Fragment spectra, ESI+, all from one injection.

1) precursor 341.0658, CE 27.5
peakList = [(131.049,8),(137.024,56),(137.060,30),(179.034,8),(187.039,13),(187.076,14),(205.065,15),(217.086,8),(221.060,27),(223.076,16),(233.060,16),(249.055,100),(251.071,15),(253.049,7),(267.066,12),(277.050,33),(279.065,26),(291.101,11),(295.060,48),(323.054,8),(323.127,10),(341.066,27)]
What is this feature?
Fragment formulas: 295.060 C17H11O5+, 277.050 C17H9O4+, 249.055 C16H9O3+, 137.024 C7H5O3+. The ion is C18H13O7+. Confidence 0.99.

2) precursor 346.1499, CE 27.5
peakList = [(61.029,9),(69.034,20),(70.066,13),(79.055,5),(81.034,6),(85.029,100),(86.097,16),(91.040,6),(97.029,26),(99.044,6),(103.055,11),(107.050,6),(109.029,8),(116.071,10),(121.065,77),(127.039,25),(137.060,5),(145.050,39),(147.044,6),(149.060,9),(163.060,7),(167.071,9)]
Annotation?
Fragments: 121.065 C8H9O+, 85.029 C4H5O2+. Likely formula C15H20O8 ([M+NH4]+, ion C15H24NO8+). Confidence 0.98.
Candidates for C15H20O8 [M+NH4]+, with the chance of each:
3-phenyllactyl-glucose, O=C(OC1OC(CO)C(O)C(O)C1O)C(O)Cc1ccccc1 (0.14)
O=C(O)C(Cc1ccccc1)OC1OC(CO)C(O)C(O)C1O (in silico) (0.06)
O=C(O)C(COC1OC(CO)C(O)C(O)C1O)c1ccccc1 (0.03)
something else (0.77)

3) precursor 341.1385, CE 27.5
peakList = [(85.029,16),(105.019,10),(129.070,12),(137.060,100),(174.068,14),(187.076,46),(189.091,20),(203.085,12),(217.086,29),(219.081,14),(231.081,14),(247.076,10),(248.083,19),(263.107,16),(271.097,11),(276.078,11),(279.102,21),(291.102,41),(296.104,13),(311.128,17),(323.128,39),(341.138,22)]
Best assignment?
The ion is C20H21O5+. Confidence 1.00.

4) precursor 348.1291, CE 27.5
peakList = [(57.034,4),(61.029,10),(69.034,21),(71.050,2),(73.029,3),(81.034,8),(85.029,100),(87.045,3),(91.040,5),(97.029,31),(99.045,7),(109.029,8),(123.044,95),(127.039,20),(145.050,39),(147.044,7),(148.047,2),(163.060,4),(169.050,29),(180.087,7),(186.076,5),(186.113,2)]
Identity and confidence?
Main product ions: 145.050 C6H9O4+, 123.044 C7H7O2+, 97.029 C5H5O2+, 85.029 C4H5O2+. Likely formula C14H18O9 ([M+NH4]+, ion C14H22NO9+). Class: Organooxygen compounds. Confidence 0.98.
Candidates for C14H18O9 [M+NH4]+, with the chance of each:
O=C(O)Cc1ccc(O)c(OC2OC(CO)C(O)C(O)C2O)c1 (0.17)
O=C(O)Cc1ccc(O)cc1OC1OC(CO)C(O)C(O)C1O (0.15)
Phenylacetic acid + 2O, O-Hex, O=C(O)Cc1cc(O)ccc1OC1OC(CO)C(O)C(O)C1O (0.05)
O=C(O)Cc1ccc(OC2OC(CO)C(O)C(O)C2O)c(O)c1 (in silico) (0.05)
something else (0.58)

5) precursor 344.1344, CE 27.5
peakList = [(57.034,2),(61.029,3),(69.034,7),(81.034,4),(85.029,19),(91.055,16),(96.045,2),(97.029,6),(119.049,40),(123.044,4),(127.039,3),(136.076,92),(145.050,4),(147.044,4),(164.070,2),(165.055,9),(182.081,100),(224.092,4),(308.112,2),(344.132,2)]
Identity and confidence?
Fragments: 182.081 C9H12NO3+, 136.076 C8H10NO+, 119.049 C8H7O+. The ion is C15H22NO8+. Class: Carboxylic acids and derivatives. Confidence 1.00.

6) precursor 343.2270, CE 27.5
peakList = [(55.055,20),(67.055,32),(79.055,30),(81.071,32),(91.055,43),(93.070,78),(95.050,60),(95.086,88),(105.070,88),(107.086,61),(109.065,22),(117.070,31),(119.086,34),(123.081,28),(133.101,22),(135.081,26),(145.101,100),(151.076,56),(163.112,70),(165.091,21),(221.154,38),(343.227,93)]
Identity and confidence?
The ion is C22H31O3+. Confidence 1.00.

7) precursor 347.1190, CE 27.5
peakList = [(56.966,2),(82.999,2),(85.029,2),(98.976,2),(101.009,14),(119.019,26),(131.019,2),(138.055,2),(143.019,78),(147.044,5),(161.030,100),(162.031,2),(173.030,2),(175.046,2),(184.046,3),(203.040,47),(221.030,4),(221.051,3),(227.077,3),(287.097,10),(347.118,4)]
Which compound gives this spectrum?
Unassigned.

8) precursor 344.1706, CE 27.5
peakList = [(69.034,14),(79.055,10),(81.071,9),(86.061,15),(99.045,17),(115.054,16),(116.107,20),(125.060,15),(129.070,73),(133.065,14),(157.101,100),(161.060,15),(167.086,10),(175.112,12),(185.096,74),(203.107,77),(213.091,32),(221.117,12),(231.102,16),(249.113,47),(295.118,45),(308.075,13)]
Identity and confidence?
Assigned ions: 295.118 C15H19O6+, 249.113 C14H17O4+, 203.107 C13H15O2+, 185.096 C13H13O+, 157.101 C12H13+, 129.070 C10H9+. The ion is C16H26NO7+. Confidence 0.91.

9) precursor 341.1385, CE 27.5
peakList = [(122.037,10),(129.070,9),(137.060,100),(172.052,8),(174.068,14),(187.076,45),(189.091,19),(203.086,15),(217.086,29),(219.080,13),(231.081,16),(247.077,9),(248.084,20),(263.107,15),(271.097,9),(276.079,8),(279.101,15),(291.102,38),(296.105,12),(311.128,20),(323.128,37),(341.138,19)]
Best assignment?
Peaks explained: 291.102 C19H15O3+, 217.086 C13H13O3+, 187.076 C12H11O2+, 137.060 C8H9O2+. The ion is C20H21O5+. Confidence 1.00.

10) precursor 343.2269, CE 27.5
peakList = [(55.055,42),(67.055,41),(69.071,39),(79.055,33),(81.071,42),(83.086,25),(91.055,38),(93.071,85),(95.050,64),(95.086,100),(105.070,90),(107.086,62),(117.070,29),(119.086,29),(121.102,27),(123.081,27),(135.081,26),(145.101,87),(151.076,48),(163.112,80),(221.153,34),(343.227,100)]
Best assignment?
Assigned ions: 163.112 C11H15O+, 145.101 C11H13+, 105.070 C8H9+, 95.086 C7H11+, 95.050 C6H7O+, 93.071 C7H9+. The ion is C22H31O3+. Confidence 1.00.

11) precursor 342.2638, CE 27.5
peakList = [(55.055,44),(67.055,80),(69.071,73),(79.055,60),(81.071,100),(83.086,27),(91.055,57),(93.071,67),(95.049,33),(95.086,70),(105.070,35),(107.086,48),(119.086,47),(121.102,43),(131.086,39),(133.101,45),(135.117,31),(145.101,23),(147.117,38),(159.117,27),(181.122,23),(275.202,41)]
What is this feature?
Main product ions: 95.086 C7H11+, 93.071 C7H9+, 81.071 C6H9+, 79.055 C6H7+, 69.071 C5H9+, 67.055 C5H7+. The ion is C19H36NO4+. Confidence 1.00.

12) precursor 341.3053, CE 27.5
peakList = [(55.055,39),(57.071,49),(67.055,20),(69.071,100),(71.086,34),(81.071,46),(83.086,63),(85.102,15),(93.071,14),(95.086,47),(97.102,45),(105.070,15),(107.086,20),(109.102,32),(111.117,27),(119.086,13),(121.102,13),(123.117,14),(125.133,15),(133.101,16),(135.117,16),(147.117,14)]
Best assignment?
Fragment formulas: 83.086 C6H11+, 69.071 C5H9+, 57.071 C4H9+. The ion is C21H41O3+. Confidence 1.00.

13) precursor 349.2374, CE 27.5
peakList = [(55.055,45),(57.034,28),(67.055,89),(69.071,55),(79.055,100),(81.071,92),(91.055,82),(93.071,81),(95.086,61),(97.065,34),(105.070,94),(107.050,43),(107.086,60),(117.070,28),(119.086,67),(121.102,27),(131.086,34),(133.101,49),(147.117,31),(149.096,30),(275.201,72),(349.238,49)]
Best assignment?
Main product ions: 105.070 C8H9+, 79.055 C6H7+. The ion is C21H33O4+. Confidence 1.00.
Candidates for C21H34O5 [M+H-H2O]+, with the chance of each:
CCC=CCC1C(=O)C=CC1CCCCCCCC(=O)OCC(O)CO (0.38)
something else (0.62)

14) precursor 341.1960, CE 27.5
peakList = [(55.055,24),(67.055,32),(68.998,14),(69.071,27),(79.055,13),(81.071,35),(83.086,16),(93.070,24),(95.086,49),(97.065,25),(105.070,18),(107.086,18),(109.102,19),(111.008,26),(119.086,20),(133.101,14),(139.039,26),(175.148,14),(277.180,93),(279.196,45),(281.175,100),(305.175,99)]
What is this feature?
Fragments: 305.175 C18H25O4+, 281.175 C16H25O4+, 277.180 C17H25O3+. Best ion formula, uncertain: C18H29O6+. Confidence 0.89.

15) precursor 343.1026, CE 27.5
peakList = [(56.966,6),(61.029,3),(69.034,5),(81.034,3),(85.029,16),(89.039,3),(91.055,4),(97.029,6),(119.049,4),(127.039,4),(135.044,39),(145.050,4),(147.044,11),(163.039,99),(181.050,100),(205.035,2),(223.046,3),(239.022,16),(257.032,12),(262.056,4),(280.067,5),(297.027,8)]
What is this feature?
Fragments: 181.050 C9H9O4+, 163.039 C9H7O3+. Formula C15H18O9, ion [M+H]+. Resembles 3-[3-Hydroxy-4-[3,4,5-trihydroxy-6-(hydroxymethyl)oxan-2-yl]oxyphenyl]prop-2-enoic acid (O=C(O)C=Cc1ccc(OC2OC(CO)C(O)C(O)C2O)c(O)c1) but not peak for peak; possibly an isomer. Belongs to Organic oxygen compounds > Organooxygen compounds. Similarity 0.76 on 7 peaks.

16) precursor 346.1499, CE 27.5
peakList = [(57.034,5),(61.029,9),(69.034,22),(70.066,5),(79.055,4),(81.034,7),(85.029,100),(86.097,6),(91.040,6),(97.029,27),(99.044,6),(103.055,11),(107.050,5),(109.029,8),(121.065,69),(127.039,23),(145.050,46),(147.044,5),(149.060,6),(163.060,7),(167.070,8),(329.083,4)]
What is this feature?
Peaks explained: 121.065 C8H9O+, 85.029 C4H5O2+. Likely formula C15H20O8 ([M+NH4]+, ion C15H24NO8+). Confidence 0.99.
Candidates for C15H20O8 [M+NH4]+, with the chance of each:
3-phenyllactyl-glucose, O=C(OC1OC(CO)C(O)C(O)C1O)C(O)Cc1ccccc1 (0.14)
O=C(O)C(Cc1ccccc1)OC1OC(CO)C(O)C(O)C1O (in silico) (0.06)
O=C(O)C(COC1OC(CO)C(O)C(O)C1O)c1ccccc1 (0.03)
something else (0.77)

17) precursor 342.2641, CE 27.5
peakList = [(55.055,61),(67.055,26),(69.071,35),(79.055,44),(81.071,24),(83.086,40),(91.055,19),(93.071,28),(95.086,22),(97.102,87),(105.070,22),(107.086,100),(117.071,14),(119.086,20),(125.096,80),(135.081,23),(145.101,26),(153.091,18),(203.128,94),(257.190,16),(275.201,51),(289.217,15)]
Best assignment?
Assigned ions: 203.128 C10H19O4+, 107.086 C8H11+, 97.102 C7H13+. Likely formula C19H32O4 ([M+NH4]+, ion C19H36NO4+). Confidence 0.95.

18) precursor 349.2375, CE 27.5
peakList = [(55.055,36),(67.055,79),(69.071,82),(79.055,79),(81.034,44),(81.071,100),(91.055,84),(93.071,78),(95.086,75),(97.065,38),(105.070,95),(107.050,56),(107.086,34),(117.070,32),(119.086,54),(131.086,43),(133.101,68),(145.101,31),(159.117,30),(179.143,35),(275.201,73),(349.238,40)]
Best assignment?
Fragments: 105.070 C8H9+, 91.055 C7H7+, 81.071 C6H9+, 79.055 C6H7+, 69.071 C5H9+, 67.055 C5H7+. The ion is C21H33O4+. Confidence 1.00.
Candidates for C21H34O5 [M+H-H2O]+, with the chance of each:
CCC=CCC1C(=O)C=CC1CCCCCCCC(=O)OCC(O)CO (0.38)
something else (0.62)

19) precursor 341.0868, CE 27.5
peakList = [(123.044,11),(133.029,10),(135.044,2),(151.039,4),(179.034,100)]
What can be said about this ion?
Losses: C6H10O5 (an anhydrohexose) to 179.034. [M+H]+, C15H16O9, O=c1ccc2cc(OC3OC(CO)C(O)C(O)C3O)c(O)cc2o1, Esculin [level 2] Could also be Cichoriin (O=c1ccc2cc(O)c(OC3OC(CO)C(O)C(O)C3O)cc2o1).

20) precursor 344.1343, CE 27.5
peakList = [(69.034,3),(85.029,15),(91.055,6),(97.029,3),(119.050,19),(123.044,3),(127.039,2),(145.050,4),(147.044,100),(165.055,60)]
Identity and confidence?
Peaks explained: 165.055 C9H9O3+, 147.044 C9H7O2+, 119.050 C8H7O+, 91.055 C7H7+, 85.029 C4H5O2+. Likely formula C15H18O8 ([M+NH4]+, ion C15H22NO8+). Class: Organooxygen compounds. Confidence 1.00.
Candidates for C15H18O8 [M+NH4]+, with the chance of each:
O=C(O)C=Cc1ccc(OC2OC(CO)C(O)C(O)C2O)cc1 (0.30)
Coumaroyl Hexoside, O=C(C=Cc1ccc(O)cc1)OC1OC(CO)C(O)C(O)C1O (0.08)
O=C(O)C=Cc1ccccc1OC1OC(CO)C(O)C(O)C1O (0.05)
something else (0.57)

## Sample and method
Study organism: Nephrolepis auriculata
MS platform: Q Exactive
Title: Reference metabolome of Nephrolepis auriculata, several tissues, redundant spectra removed
